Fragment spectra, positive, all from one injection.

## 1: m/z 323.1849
57.0703, 100% C4H9+
81.0700, 3%
83.0857, 5% C6H11+
109.0650, 6% C7H9O+
123.0441, 3%
127.0753, 61% C7H11O2+
137.0965, 4%
141.0547, 4%
161.0959, 3%
163.0747, 6% C10H11O2+
165.0543, 4% C9H9O3+
175.1120, 3%
179.1067, 20% C11H15O2+
193.0501, 6% C10H9O4+
197.1173, 30% C11H17O3+
203.1067, 12% C13H15O2+
205.0863, 4% C12H13O3+
207.1015, 6% C12H15O3+
221.1173, 34% C13H17O3+
235.1693, 4% C15H23O2+
249.1119, 43% C14H17O4+
250.1145, 3%
259.1690, 4%
263.1642, 8% C16H23O3+
272.1407, 4%
277.1793, 33% C17H25O3+
287.1639, 10% C18H23O3+
305.1741, 91% C18H25O4+
306.1777, 9%
Annotation: Likely formula C18H26O5 ([M+H]+, ion C18H27O5+). RT = 4.0 min

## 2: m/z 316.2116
57.0340, 2%
57.0703, 14% C4H9+
113.0596, 5% C6H9O2+
135.1170, 2%
141.0546, 11% C7H9O3+
151.1121, 3%
155.0702, 2%
163.1118, 4%
165.0910, 2%
169.1223, 7% C10H17O2+
179.1066, 11%
197.1172, 43% C11H17O3+
198.1207, 2%
207.1016, 3%
225.1122, 11%
243.1226, 100% C12H19O5+
244.1261, 7%
Annotation: Likely formula C16H26O5 ([M+NH4]+, ion C16H30NO5+). RT = 3.9 min

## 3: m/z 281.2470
55.0545, 6% C4H7+
57.0703, 100% C4H9+
67.0545, 10% C5H7+
69.0703, 20% C5H9+
71.0858, 10% C5H11+
81.0700, 23% C6H9+
83.0857, 26% C6H11+
87.0443, 11% C4H7O2+
93.0699, 4% C7H9+
95.0855, 20% C7H11+
97.1013, 17% C7H13+
105.0698, 8% C8H9+
107.0856, 10% C8H11+
109.1012, 13% C8H13+
111.1168, 10% C8H15+
119.0855, 5% C9H11+
121.1009, 10% C9H13+
123.0801, 4%
123.1169, 17% C9H15+
133.0647, 21%
133.1012, 13% C10H13+
135.1167, 28% C10H15+
137.0961, 4% C9H13O+
147.1165, 8% C11H15+
149.1329, 5% C11H17+
151.1117, 5% C10H15O+
161.1325, 5%
167.1071, 11% C10H15O2+
179.1069, 37%
207.1018, 23%
209.1170, 28%
221.1540, 29%
235.1694, 25%
237.1488, 4%
245.2253, 5% C18H29+
263.1638, 21%
Annotation: Composition C18H33O2+; not identified further. Class: Fatty Acyls. RT = 4.1 min

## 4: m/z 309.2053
57.0704, 23% C4H9+
80.9480, 12%
82.9453, 2%
165.0543, 8% C9H9O3+
209.1173, 5% C12H17O3+
221.1175, 24% C13H17O3+
233.1539, 4% C15H21O2+
249.1848, 35% C16H25O2+
261.1490, 5% C16H21O3+
277.1794, 100% C17H25O3+
278.1830, 11%
Annotation: Likely formula C18H28O4 ([M+H]+, ion C18H29O4+). RT = 4.1 min

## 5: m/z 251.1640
57.0703, 56% C4H9+
80.9481, 6%
81.0699, 3%
139.0390, 15% C7H7O3+
177.0909, 3%
195.1016, 84% C11H15O3+
196.1053, 5%
233.1536, 4% C15H21O2+
251.1639, 100% precursor
Annotation: Likely formula C15H22O3 ([M+H]+, ion C15H23O3+). Class: Benzene and substituted derivatives. RT = 3.9 min.
Ranked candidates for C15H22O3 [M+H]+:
  30% 3,5-Di-Tert-Butyl-4-Hydroxybenzoic Acid, CC(C)(C)c1cc(C(=O)O)cc(C(C)(C)C)c1O
  70% other

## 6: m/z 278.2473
55.0548, 13% C4H7+
57.0703, 52% C4H9+
67.0545, 70% C5H7+
69.0703, 11% C5H9+
79.0545, 23% C6H7+
80.9480, 65%
81.0700, 100% C6H9+
83.0856, 13% C6H11+
91.0544, 10% C7H7+
93.0699, 37% C7H9+
95.0855, 86% C7H11+
105.0701, 13% C8H9+
107.0858, 30% C8H11+
109.1011, 58% C8H13+
119.0861, 10% C9H11+
121.1012, 45% C9H13+
123.1168, 30% C9H15+
131.0859, 12% C10H11+
133.1012, 13% C10H13+
135.1169, 33% C10H15+
137.1321, 22% C10H17+
145.1011, 23% C11H13+
147.1176, 10% C11H15+
149.0235, 24%
149.1327, 26% C11H17+
159.1168, 14%
161.1328, 31% C12H17+
163.1481, 23% C12H19+
173.1326, 27%
177.1640, 9% C13H21+
219.1747, 10% C15H23O+
243.2109, 45% C18H27+
250.8887, 12%
261.1482, 38%
261.2211, 75% C18H29O+
278.2467, 27% precursor
Annotation: Composition C18H32NO+; not identified further. RT = 4.0 min

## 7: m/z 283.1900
57.0340, 3%
57.0704, 11% C4H9+
81.0700, 2%
89.0598, 5%
121.1012, 5% C9H13+
133.0860, 3%
135.1169, 6% C10H15+
137.0962, 5% C9H13O+
139.1118, 31% C9H15O+
163.1119, 11% C11H15O+
165.1277, 7% C11H17O+
167.1068, 100% C10H15O2+
168.1101, 5%
181.1223, 9% C11H17O2+
191.1067, 12%
209.1174, 17% C12H17O3+
Annotation: Composition C16H27O4+; not identified further. RT = 3.7 min

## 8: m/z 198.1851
55.0547, 20% C4H7+
57.0704, 18% C4H9+
67.0546, 4% C5H7+
69.0702, 26% C5H9+
71.0494, 4% C4H7O+
71.0859, 8% C5H11+
72.0810, 5% C4H10N+
74.0966, 6% C4H12N+
74.9312, 16%
81.0699, 17% C6H9+
83.0856, 41% C6H11+
85.0650, 4% C5H9O+
86.0601, 17% C4H8NO+
93.0700, 8% C7H9+
95.0855, 11% C7H11+
97.0648, 12% C6H9O+
97.1012, 30% C7H13+
100.0758, 17% C5H10NO+
107.0855, 17% C8H11+
109.1011, 7% C8H13+
111.0804, 12% C7H11O+
111.1168, 4% C8H15+
114.0914, 12% C6H12NO+
115.9571, 4%
121.1012, 15% C9H13+
123.1170, 6% C9H15+
125.0962, 9% C8H13O+
128.1070, 6% C7H14NO+
133.9677, 9%
135.1169, 6% C10H15+
139.1118, 4% C9H15O+
139.1481, 4% C10H19+
151.9791, 7%
163.1481, 44% C12H19+
181.1587, 25% C12H21O+
198.1852, 100% precursor
Annotation: Composition C12H24NO+; not identified further. RT = 3.9 min.
Ranked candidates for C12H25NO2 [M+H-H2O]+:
  7% 3-hydroxydodecanamide, CCCCCCCCCC(O)CC(N)=O
  3% CCCCCCC(O)CCCCC(N)=O (in silico)
  90% other

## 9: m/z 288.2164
57.0704, 100% C4H9+
58.0737, 3%
81.0700, 5% C6H9+
95.0491, 4%
113.0597, 36% C6H9O2+
123.1168, 23% C9H15+
141.0547, 11% C7H9O3+
141.1275, 8% C9H17O+
151.1119, 7% C10H15O+
169.1224, 16% C10H17O2+
179.1067, 5%
197.1172, 32%
253.1794, 6% C15H25O3+
Annotation: Likely formula C15H26O4 ([M+NH4]+, ion C15H30NO4+). RT = 3.8 min

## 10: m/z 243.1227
57.0340, 19% C3H5O+
57.0703, 41% C4H9+
71.0494, 5% C4H7O+
81.0699, 5% C6H9+
83.0856, 4%
93.0699, 5% C7H9+
95.0489, 3%
95.0856, 6% C7H11+
105.0699, 3%
107.0855, 14% C8H11+
109.1013, 8% C8H13+
111.0805, 10% C7H11O+
113.0597, 36% C6H9O2+
119.0856, 4%
123.0805, 4%
123.1168, 15% C9H15+
133.1012, 16% C10H13+
135.1168, 19% C10H15+
137.0961, 10% C9H13O+
139.0755, 9% C8H11O2+
139.1116, 6% C9H15O+
141.0546, 64% C7H9O3+
151.0395, 4%
151.1118, 21% C10H15O+
155.0703, 10% C8H11O3+
161.0961, 14% C11H13O+
163.1118, 20% C11H15O+
167.1068, 9% C10H15O2+
169.1224, 31% C10H17O2+
179.1067, 44% C11H15O2+
189.0909, 6% C12H13O2+
197.1172, 100% C11H17O3+
198.1205, 6%
207.1016, 14% C12H15O3+
225.1124, 17% C12H17O4+
243.1224, 24% precursor
Annotation: Composition C12H19O5+; not identified further. RT = 3.9 min

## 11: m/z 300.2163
57.0703, 3%
139.1117, 10% C9H15O+
163.1117, 4%
165.1275, 4%
167.1067, 100% C10H15O2+
168.1100, 5%
181.1222, 5% C11H17O2+
191.1066, 7%
209.1173, 18%
283.1900, 16% C16H27O4+
Annotation: Likely formula C16H26O4 ([M+NH4]+, ion C16H30NO4+). RT = 3.8 min

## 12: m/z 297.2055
57.0704, 100% C4H9+
58.0736, 2%
67.0547, 3%
71.0859, 3%
79.0546, 2%
81.0700, 4% C6H9+
83.0860, 3%
84.9600, 4%
87.0441, 21% C4H7O2+
95.0857, 10% C7H11+
97.1008, 2%
107.0855, 4% C8H11+
109.1018, 3%
121.1016, 2%
127.0753, 11% C7H11O2+
132.0446, 12%
133.0649, 99% C9H9O+
134.0682, 3%
147.1677, 2%
153.1275, 2%
171.1383, 3%
193.1232, 4%
194.1268, 2%
195.1378, 6% C12H19O2+
204.9333, 3%
213.1486, 14% C12H21O3+
214.9175, 2%
223.1330, 4%
232.9284, 17%
250.9379, 14%
279.1955, 4%
279.2327, 3%
Annotation: Tentative composition C17H29O4+. RT = 3.8 min

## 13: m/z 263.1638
57.0703, 49% C4H9+
87.0441, 6% C4H7O2+
97.0649, 3%
119.0852, 3%
121.1012, 2%
147.1164, 2%
149.1324, 2%
175.1481, 9% C13H19+
177.0903, 8% C11H13O2+
179.1071, 3%
193.1587, 7% C13H21O+
203.1427, 3%
207.1018, 3%
221.1536, 100% C14H21O2+
222.1572, 7%
263.1638, 84% precursor
Annotation: Composition C16H23O3+; not identified further. RT = 4.0 min

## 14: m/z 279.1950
57.0704, 100% C4H9+
80.9478, 7%
81.0701, 5% C6H9+
93.0699, 2%
95.0856, 9% C7H11+
109.1013, 5% C8H13+
119.0858, 5% C9H11+
121.1011, 4% C9H13+
133.1012, 4% C10H13+
135.1171, 5% C10H15+
137.0598, 17% C8H9O2+
139.0757, 4% C8H11O2+
145.1010, 12% C11H13+
149.0234, 5%
159.1169, 9% C12H15+
161.0963, 18% C11H13O+
161.1330, 5% C12H17+
163.1115, 11% C11H15O+
177.1260, 3%
184.1253, 4%
185.1322, 13% C14H17+
187.1116, 11%
193.1227, 6% C12H17O2+
195.1381, 10% C12H19O2+
199.1477, 14% C15H19+
201.1639, 9% C15H21+
205.1220, 23% C13H17O2+
219.1742, 20% C15H23O+
223.1334, 11% C13H19O3+
225.1634, 9% C17H21+
232.8785, 3%
237.1845, 15% C15H25O2+
250.8884, 2%
261.1846, 51% C17H25O2+
262.1880, 5%
279.1954, 96% precursor
Annotation: Composition C17H27O3+; not identified further. RT = 3.9 min

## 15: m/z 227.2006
56.9653, 16%
57.0704, 100% C4H9+
69.0701, 17% C5H9+
81.0700, 6% C6H9+
83.0858, 12% C6H11+
84.9599, 19%
90.9768, 15%
93.0701, 5% C7H9+
95.0853, 23% C7H11+
97.9915, 19%
99.0806, 4%
107.0854, 13% C8H11+
109.1013, 28% C8H13+
116.0018, 16%
121.1013, 13% C9H13+
123.1166, 4% C9H15+
127.0757, 31% C7H11O2+
128.9511, 6%
134.0124, 7%
135.1163, 7%
139.0183, 4%
143.1068, 13% C8H15O2+
146.9617, 5%
151.1480, 8% C11H19+
153.0909, 4%
159.0079, 16%
162.0072, 7%
163.0024, 4%
163.9398, 24%
163.9649, 5%
177.0184, 15%
186.1853, 31%
186.9565, 7%
187.0026, 13%
187.9871, 6%
191.1791, 17% C14H23+
Annotation: Composition C14H27O2+; not identified further. RT = 3.9 min

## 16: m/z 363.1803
57.0703, 97% C4H9+
58.0737, 2%
101.0962, 3%
177.0914, 3%
191.1066, 5% C12H15O2+
205.0501, 2%
207.0300, 5%
219.1019, 13% C13H15O3+
221.0809, 33% C12H13O4+
222.0837, 2%
223.0614, 4%
233.1175, 2%
261.1116, 7% C15H17O4+
263.0911, 100% C14H15O5+
264.0949, 8%
273.1122, 3%
275.1638, 12% C17H23O3+
279.1225, 5% C15H19O5+
307.1161, 4%
317.1740, 4%
345.1686, 2%
363.1797, 35% precursor
Annotation: Likely formula C20H26O6 ([M+H]+, ion C20H27O6+). RT = 4.0 min

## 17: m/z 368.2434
57.0703, 47% C4H9+
67.0546, 4% C5H7+
80.9479, 32%
82.9451, 6%
127.0754, 17% C7H11O2+
179.1060, 7% C11H15O2+
197.1174, 9% C11H17O3+
203.1067, 5%
221.1181, 16% C13H17O3+
244.9366, 5%
249.1125, 19%
277.1799, 9% C17H25O3+
305.1744, 100% C18H25O4+
306.1784, 8%
323.1849, 7% C18H27O5+
337.1639, 7%
Annotation: Likely formula C20H30O5 ([M+NH4]+, ion C20H34NO5+). RT = 4.0 min

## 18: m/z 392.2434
57.0704, 39% C4H9+
71.0859, 8% C5H11+
83.0856, 18% C6H11+
147.0806, 7% C10H11O+
149.0234, 52% C8H5O3+
150.0271, 8%
167.0344, 4% C8H7O4+
175.0758, 10% C11H11O2+
177.1275, 6% C12H17O+
190.0872, 4%
191.0703, 20% C11H11O3+
203.1430, 23% C14H19O+
208.0971, 21% C11H14NO3+
219.0666, 4%
227.1447, 6%
231.1379, 16% C15H19O2+
245.1550, 4%
247.1335, 7% C15H19O3+
255.1384, 4%
259.2052, 13% C18H27O+
264.1593, 10% C15H22NO3+
272.1646, 5% C17H22NO2+
273.1477, 9% C17H21O3+
275.1289, 7% C16H19O4+
290.1743, 12% C17H24NO3+
292.1540, 6% C16H22NO4+
293.1379, 14% C16H21O5+
303.2320, 5% C20H31O2+
329.2108, 10% C21H29O3+
331.1903, 27% C20H27O4+
336.1812, 5% C18H26NO5+
346.2380, 100% C21H32NO3+
347.2435, 10%
348.2190, 3%
375.2155, 7% C22H31O5+
392.2426, 7% precursor
Annotation: Composition C22H34NO5+; not identified further. RT = 3.8 min

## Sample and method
Source given for the study: environmental samples
Mass spectrometer: Q Exactive
Preparation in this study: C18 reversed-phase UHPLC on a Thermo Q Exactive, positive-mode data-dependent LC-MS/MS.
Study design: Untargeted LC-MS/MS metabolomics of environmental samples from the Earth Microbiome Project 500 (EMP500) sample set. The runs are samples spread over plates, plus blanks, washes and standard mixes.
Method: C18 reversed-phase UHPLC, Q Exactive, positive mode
Dataset: EMP 500 Metabolomics
